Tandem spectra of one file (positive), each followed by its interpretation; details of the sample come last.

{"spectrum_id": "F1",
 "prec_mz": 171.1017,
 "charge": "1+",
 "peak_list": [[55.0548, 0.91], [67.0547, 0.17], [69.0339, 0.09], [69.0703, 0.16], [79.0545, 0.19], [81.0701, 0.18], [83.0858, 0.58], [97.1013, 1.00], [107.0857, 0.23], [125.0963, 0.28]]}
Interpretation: The ion is C9H15O3+. Likely class: Lactones. Estimated probability 1.00. Eluted at 2.9 min.
Annotated peaks: 55.0548 C4H7+; 67.0547 C5H7+; 69.0339 C4H5O+; 69.0703 C5H9+; 79.0545 C6H7+ (loss of C3H8O3); 81.0701 C6H9+ (loss of C3H6O3); 83.0858 C6H11+ (loss of C3H4O3); 97.1013 C7H13+ (loss of C2H2O3); 107.0857 C8H11+ (loss of CH2O2 + H2O); 125.0963 C8H13O+ (loss of CH2O2)

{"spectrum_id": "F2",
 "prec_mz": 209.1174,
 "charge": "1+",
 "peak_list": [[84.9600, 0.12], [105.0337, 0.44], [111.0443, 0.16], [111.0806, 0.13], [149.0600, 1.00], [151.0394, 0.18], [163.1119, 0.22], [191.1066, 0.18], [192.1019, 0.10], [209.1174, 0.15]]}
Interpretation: The ion is C12H17O3+. Estimated probability 1.00. Eluted at 3.1 min.
Annotated peaks: 105.0337 C7H5O+; 111.0443 C6H7O2+ (loss of C6H10O); 111.0806 C7H11O+ (loss of C5H6O2); 149.0600 C9H9O2+ (loss of C3H8O); 151.0394 C8H7O3+ (loss of C4H10); 163.1119 C11H15O+ (loss of CH2O2); 191.1066 C12H15O2+ (loss of H2O); 209.1174 C12H17O3+ (precursor)

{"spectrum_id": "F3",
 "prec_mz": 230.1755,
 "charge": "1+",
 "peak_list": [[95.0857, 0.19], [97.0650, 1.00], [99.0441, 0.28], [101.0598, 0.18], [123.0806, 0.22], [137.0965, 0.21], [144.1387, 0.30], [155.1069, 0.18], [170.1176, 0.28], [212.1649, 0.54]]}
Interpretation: The ion is C12H24NO3+. Estimated probability 0.99. Eluted at 3.1 min.
Annotated peaks: 95.0857 C7H11+; 97.0650 C6H9O+; 99.0441 C5H7O2+; 101.0598 C5H9O2+; 123.0806 C8H11O+; 137.0965 C9H13O+ (loss of C3H11NO2); 155.1069 C9H15O2+ (loss of C3H9NO); 170.1176 C9H16NO2+ (loss of C3H8O); 212.1649 C12H22NO2+ (loss of H2O)

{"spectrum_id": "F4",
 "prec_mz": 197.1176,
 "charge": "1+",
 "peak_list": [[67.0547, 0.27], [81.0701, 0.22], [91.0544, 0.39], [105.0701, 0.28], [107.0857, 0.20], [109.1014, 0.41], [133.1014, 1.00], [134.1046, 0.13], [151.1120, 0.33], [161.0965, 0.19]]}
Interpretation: The ion is C11H17O3+. Estimated probability 1.00. Eluted at 3.1 min.
Structure candidates for C11H16O3 [M+H]+, most likely first: 0.27 Loliolide, CC1(C)CC(O)CC2(C)OC(=O)C=C12; 0.04 1-oxacyclododec-9-ene-2,12-dione, O=C1CC=CCCCCCCC(=O)O1; 0.69 other
Annotated peaks: 67.0547 C5H7+; 81.0701 C6H9+; 91.0544 C7H7+; 105.0701 C8H9+ (loss of C3H8O3); 107.0857 C8H11+ (loss of C3H6O3); 109.1014 C8H13+ (loss of C3H4O3); 133.1014 C10H13+ (loss of CH2O2 + H2O); 151.1120 C10H15O+ (loss of CH2O2); 161.0965 C11H13O+ (loss of 2 H2O)

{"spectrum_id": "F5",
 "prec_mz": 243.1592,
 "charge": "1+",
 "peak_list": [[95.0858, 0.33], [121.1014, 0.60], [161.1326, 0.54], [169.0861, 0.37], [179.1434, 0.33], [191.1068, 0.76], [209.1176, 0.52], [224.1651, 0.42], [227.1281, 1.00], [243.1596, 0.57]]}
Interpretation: C13H23O4+ fits the precursor and fragments; [M+H]+ of C13H22O4. Structure not assigned. Eluted at 3.2 min.
Annotated peaks: 95.0858 C7H11+; 121.1014 C9H13+; 161.1326 C12H17+ (loss of CH6O4); 169.0861 C9H13O3+ (loss of C4H10O); 179.1434 C12H19O+ (loss of CH2O2 + H2O); 191.1068 C12H15O2+ (loss of CH8O2); 209.1176 C12H17O3+ (loss of CH6O); 227.1281 C12H19O4+ (loss of CH4); 243.1596 C13H23O4+ (precursor)

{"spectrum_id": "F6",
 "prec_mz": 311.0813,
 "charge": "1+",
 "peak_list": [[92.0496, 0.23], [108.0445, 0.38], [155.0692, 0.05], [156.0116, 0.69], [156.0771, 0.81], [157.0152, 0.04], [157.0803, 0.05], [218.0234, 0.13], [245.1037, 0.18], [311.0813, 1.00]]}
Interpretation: Putatively Sulfadimethoxine (C12H14N4O4S, [M+H]+): COc1cc(NS(=O)(=O)c2ccc(N)cc2)nc(OC)n1 The isomer Sulfadoxine (COc1ncnc(NS(=O)(=O)c2ccc(N)cc2)c1OC) fits about as well. Eluted at 3.2 min.
Annotated peaks: 92.0496 C6H6N+; 108.0445 C6H6NO+; 156.0116 C6H6NO2S+; 156.0771 C6H10N3O2+; 218.0234 C6H8N3O4S+ (loss of C6H7N); 245.1037 C12H13N4O2+ (loss of H2O2S); 311.0813 C12H15N4O4S+ (precursor)

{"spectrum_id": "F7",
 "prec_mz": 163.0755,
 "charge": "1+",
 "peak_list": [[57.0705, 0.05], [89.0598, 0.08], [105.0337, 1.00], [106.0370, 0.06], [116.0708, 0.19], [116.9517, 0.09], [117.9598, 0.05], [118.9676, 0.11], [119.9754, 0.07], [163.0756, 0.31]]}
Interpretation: The ion is C10H11O2+. Estimated probability 0.97. Eluted at 3.3 min.
Structure candidates for C10H10O2 [M+H]+, most likely first: 0.34 Benzoylacetone, CC(=O)CC(=O)c1ccccc1; 0.18 Allyl benzoate, C=CCOC(=O)c1ccccc1; 0.48 other
Annotated peaks: 105.0337 C7H5O+ (loss of C3H6O); 163.0756 C10H11O2+ (precursor)

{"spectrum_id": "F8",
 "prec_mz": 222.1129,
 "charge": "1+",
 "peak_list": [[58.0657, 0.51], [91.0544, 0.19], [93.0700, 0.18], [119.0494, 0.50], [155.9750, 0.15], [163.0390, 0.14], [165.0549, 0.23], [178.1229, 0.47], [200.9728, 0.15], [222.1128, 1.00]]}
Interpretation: The ion is C12H16NO3+. Estimated probability 1.00. Eluted at 3.3 min.
Annotated peaks: 58.0657 C3H8N+; 91.0544 C7H7+; 93.0700 C7H9+; 119.0494 C8H7O+; 163.0390 C9H7O3+ (loss of C3H9N); 165.0549 C9H9O3+ (loss of C3H7N); 178.1229 C11H16NO+ (loss of CO2); 222.1128 C12H16NO3+ (precursor)

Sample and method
Species: Mus musculus
MS platform: Q Exactive
Study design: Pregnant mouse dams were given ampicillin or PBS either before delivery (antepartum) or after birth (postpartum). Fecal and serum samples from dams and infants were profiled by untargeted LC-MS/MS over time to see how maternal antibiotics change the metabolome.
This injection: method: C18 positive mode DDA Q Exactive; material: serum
Project: Maternal Infant Mouse Antibiotics
